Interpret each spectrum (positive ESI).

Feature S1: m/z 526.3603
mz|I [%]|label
342.2378|18|
303.3267|15|
245.1867|7|C12H25N2O3+
211.1435|38|C9H17N5O+•
185.1282|6|C9H17N2O2+
183.1492|58|C10H19N2O+
157.1326|8|
86.0970|34|C5H12N+
72.0813|6|C4H10N+
70.0657|100|C4H8N+
Interpretation: Likely formula C26H47N5O6 ([M+H]+, ion C26H48N5O6+). Likely class: Polypeptides. RT 361 s.

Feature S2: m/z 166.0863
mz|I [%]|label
166.0864|30|C9H12NO2+ (precursor)
148.0757|100|C9H10NO+ (loss of H2O)
139.9823|2|
120.0810|63|C8H10N+ (loss of CH2O2)
119.0732|4|
118.0864|7|
118.0658|2|
103.0546|11|C8H7+ (loss of CH5NO2)
93.0703|12|C7H9+ (loss of C2H3NO2)
91.0548|3|
79.0548|11|C6H7+ (loss of C3H5NO2)
Interpretation: Likely formula C9H11NO2 ([M+H]+, ion C9H12NO2+). RT 361 s.

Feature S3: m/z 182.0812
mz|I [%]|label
176.9814|3|
165.0545|33|C9H9O3+ (loss of NH3)
164.0702|3|
147.0440|18|C9H7O2+ (loss of H2O + NH3)
139.9816|6|
136.0757|100|C8H10NO+ (loss of CH2O2)
123.0442|46|C7H7O2+ (loss of C2H5NO)
119.0494|26|C8H7O+ (loss of CH5NO2)
116.9661|4|
95.0496|4|C6H7O+ (loss of C3H5NO2)
91.0547|9|C7H7+ (loss of C2H5NO3)
Interpretation: Neutral formula C9H11NO3 ([M+H]+); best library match Tyrosine, SMILES NC(Cc1ccc(O)cc1)C(=O)O. RT 362 s.

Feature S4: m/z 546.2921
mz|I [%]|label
387.2032|8|C20H27N4O4+ (loss of C7H13NO3)
334.1397|18|C16H20N3O5+
316.1291|8|C16H18N3O4+
304.1653|9|
288.1345|9|C15H18N3O3+
277.1186|9|C14H17N2O4+
259.1078|56|C14H15N2O3+
249.1233|29|C13H17N2O3+
243.1344|8|C11H19N2O4+
231.1128|35|C13H15N2O2+
215.1387|6|C10H19N2O3+
205.0972|17|C11H13N2O2+
129.1025|32|C6H13N2O+
120.0810|39|C8H10N+
102.0551|8|C4H8NO2+
86.0969|63|C5H12N+
72.0814|100|C4H10N+
55.0550|6|C4H7+
Interpretation: Likely formula C27H39N5O7 ([M+H]+, ion C27H40N5O7+). RT 364 s.
Structure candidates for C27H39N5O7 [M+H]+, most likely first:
- CCC(C)C1NC(=O)C(C(C)C)NC(=O)CNC(=O)C(Cc2ccccc2)NC(=O)C(CCC(=O)O)NC1=O (in silico): 0.20
- CCC(C)C1NC(=O)C(CCC(=O)O)NC(=O)C(Cc2ccccc2)NC(=O)CNC(=O)C(C(C)C)NC1=O (in silico): 0.03
- not listed: 0.77

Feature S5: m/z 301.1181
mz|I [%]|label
301.1183|4|C16H17N2O4+ (precursor)
283.1074|71|
255.1127|45|C15H15N2O2+ (loss of CH2O2)
254.1061|2|
241.0969|100|C14H13N2O2+ (loss of C2H4O2)
241.0679|2|
240.0888|14|
238.0860|2|
237.1032|2|
227.1180|14|C14H15N2O+ (loss of C2H2O3)
226.0735|15|C13H10N2O2+•
213.1021|15|C13H13N2O+ (loss of C3H4O3)
212.0909|7|
210.0914|4|
198.0781|4|
Interpretation: Likely formula C16H16N2O4 ([M+H]+, ion C16H17N2O4+). RT 365 s.
Structure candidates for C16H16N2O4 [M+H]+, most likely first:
- C=CC1=C(C)C(=CC2=NC(=O)C(CCC(=O)O)=C2C)NC1=O: 0.14
- not listed: 0.86

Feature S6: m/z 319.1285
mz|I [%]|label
303.3360|10|
302.1016|7|
301.1182|89|C16H17N2O4+ (loss of H2O)
283.1075|100|C16H15N2O3+ (loss of 2 H2O)
274.1064|11|
273.1249|29|C15H17N2O3+ (loss of CH2O2)
258.1131|5|C15H16NO3+ (loss of CH3NO2)
256.0967|45|C15H14NO3+ (loss of CH5NO2)
255.1136|27|C15H15N2O2+ (loss of CH2O2 + H2O)
241.0970|94|C14H13N2O2+ (loss of C2H6O3)
240.0904|8|
228.1017|14|C14H14NO2+ (loss of C2H5NO3)
226.0741|9|
216.9696|40|
216.1019|15|C13H14NO2+ (loss of C3H5NO3)
213.1016|9|
188.1066|14|C12H14NO+ (loss of C4H5NO4)
160.1119|10|C11H14N+ (loss of C5H5NO5)
Interpretation: Likely formula C16H18N2O5 ([M+H]+, ion C16H19N2O5+). RT 367 s.

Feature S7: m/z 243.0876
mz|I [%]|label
243.0877|100|C12H11N4O2+ (precursor)
219.9792|2|
219.9566|1|
216.0770|24|C11H10N3O2+ (loss of HCN)
200.0816|5|C11H10N3O+ (loss of HNCO)
198.0663|5|C11H8N3O+ (loss of CH3NO)
190.0978|1|
172.0870|26|C10H10N3+ (loss of C2HNO2)
87.9022|1|
52.0287|1|
Interpretation: lumichrome, C12H10N4O2, [M+H]+, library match (level 2). SMILES Cc1cc2nc3nc(O)nc(O)c3nc2cc1C. Compound class: Organoheterocyclic compounds / Pteridines and derivatives. RT 368 s.

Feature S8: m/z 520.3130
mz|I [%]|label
361.2226|3|
344.1971|2|
279.1701|18|
273.1599|2|
245.1649|3|
242.1496|33|C11H20N3O3+
233.1645|2|
219.1127|11|C12H15N2O2+
197.1285|7|C10H17N2O2+
191.1177|29|C11H15N2O+
171.1127|69|C8H15N2O2+
143.1179|58|C7H15N2O+
132.1019|4|
120.0809|100|C8H10N+
86.0969|28|C5H12N+
Interpretation: Likely formula C26H41N5O6 ([M+H]+, ion C26H42N5O6+). RT 371 s.

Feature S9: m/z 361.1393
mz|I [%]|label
361.1396|13|C18H21N2O6+ (precursor)
343.1292|6|C18H19N2O5+ (loss of H2O)
333.1438|11|
315.1340|8|C17H19N2O4+ (loss of CH2O2)
303.3218|3|
301.1183|47|C16H17N2O4+ (loss of C2H4O2)
283.1076|34|C16H15N2O3+ (loss of C2H6O3)
273.1232|100|C15H17N2O3+ (loss of C3H4O3)
271.1073|4|
255.1127|41|C15H15N2O2+ (loss of C3H6O4)
241.0973|7|C14H13N2O2+ (loss of C4H8O4)
228.0899|3|
227.1179|17|C14H15N2O+ (loss of C4H6O5)
213.1021|10|C13H13N2O+ (loss of C5H8O5)
200.0943|12|C12H12N2O+•
199.1230|12|C13H15N2+ (loss of C5H6O6)
185.1074|6|C12H13N2+ (loss of C6H8O6)
178.0864|5|C10H12NO2+ (loss of C8H9NO4)
Interpretation: Likely formula C18H20N2O6 ([M+H]+, ion C18H21N2O6+). RT 386 s.
Structure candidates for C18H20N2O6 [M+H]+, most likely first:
- CC1=C(CCC(=O)O)C(=Cc2[nH]c(C=O)c(C)c2CCC(=O)O)NC1=O (in silico): 0.09
- Cc1c(-c2[nH]c(C=O)c(CCC(=O)O)c2C)[nH]c(C=O)c1CCC(=O)O (in silico): 0.03
- Cc1c(C=O)[nH]c(-c2[nH]c(C=O)c(C)c2CCC(=O)O)c1CCC(=O)O (in silico): 0.03
- not listed: 0.85

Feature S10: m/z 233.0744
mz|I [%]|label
233.0742|19|C12H13N2OS+ (precursor)
215.0641|3|
205.1557|2|
205.0798|32|C11H13N2S+ (loss of CO)
194.9422|4|
162.0374|5|C9H8NS+ (loss of C3H5NO)
145.0759|8|C9H9N2+ (loss of C3H4OS)
130.0649|18|C9H8N+ (loss of C3H5NOS)
118.0652|3|
116.0167|49|C4H6NOS+ (loss of C8H7N)
91.9910|3|
88.0221|100|C3H6NS+ (loss of C9H7NO)
61.0109|2|
Interpretation: Likely formula C12H12N2OS ([M+H]+, ion C12H13N2OS+). RT 408 s.
Structure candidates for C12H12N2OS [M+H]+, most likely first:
- O=C1NCCSC1c1c[nH]c2ccccc12 (in silico): 0.08
- O=C1SCCNC1c1c[nH]c2ccccc12 (in silico): 0.05
- O=CN1CCSC1c1c[nH]c2ccccc12 (in silico): 0.04
- not listed: 0.83

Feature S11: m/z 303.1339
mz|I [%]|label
303.1341|6|C16H19N2O4+ (precursor)
285.1230|50|
257.1282|100|C15H17N2O2+ (loss of CH2O2)
243.1127|19|C14H15N2O2+ (loss of C2H4O2)
242.1047|3|
240.1023|3|
229.1335|25|C14H17N2O+ (loss of C2H2O3)
229.0972|5|C13H13N2O2+ (loss of C3H6O2)
228.0897|3|
215.0818|5|C12H11N2O2+ (loss of C4H8O2)
214.1226|5|C14H16NO+ (loss of C2H3NO3)
212.1070|6|C14H14NO+ (loss of C2H5NO3)
201.1393|2|
173.0712|3|
Interpretation: Likely formula C16H18N2O4 ([M+H]+, ion C16H19N2O4+). RT 408 s.
Structure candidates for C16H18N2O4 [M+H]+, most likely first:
- C=CC1=C(C)C(=CC2=C(C)C(CCC(=O)O)C(=O)N2)NC1=O: 0.21
- C=CC1=C(C)C(=O)NC1=CC1=C(C)C(CCC(=O)O)C(=O)N1: 0.21
- not listed: 0.58

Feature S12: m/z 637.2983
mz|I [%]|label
436.1837|6|C19H26N5O7+
388.1865|9|
334.1398|8|C16H20N3O5+
277.1181|9|C14H17N2O4+
259.1434|10|
259.1071|13|C12H13N5O2+•
249.1227|11|C11H15N5O2+•
231.1493|31|C14H19N2O+
231.1130|9|C13H15N2O2+
205.0974|30|C11H13N2O2+
186.0906|6|
177.1023|42|C10H13N2O+
157.0974|10|C7H13N2O2+
129.1022|16|C6H13N2O+
120.0809|100|C8H10N+
102.0554|8|C4H8NO2+
84.0446|6|C4H6NO+
72.0814|57|C4H10N+
Interpretation: Likely formula C32H40N6O8 ([M+H]+, ion C32H41N6O8+). Likely class: Carboxylic acids and derivatives. RT 412 s.
Structure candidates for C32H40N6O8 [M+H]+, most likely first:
- CC(C)C1NC(=O)CNC(=O)C(Cc2ccccc2)NC(=O)C(CCC(=O)O)NC(=O)C(Cc2ccccc2)NC(=O)CNC1=O (in silico): 0.14
- not listed: 0.86

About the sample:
Organism or sample type: Trichormus variabilis ATCC 29413
Instrument: Q Exactive HF
This injection: setting: shaking flask culture; material: culture supernatant; extract: solid phase extraction
Study: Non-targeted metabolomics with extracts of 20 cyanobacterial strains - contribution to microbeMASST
Tags: Cyanobacteria, Non-targeted metabolomics
MassIVE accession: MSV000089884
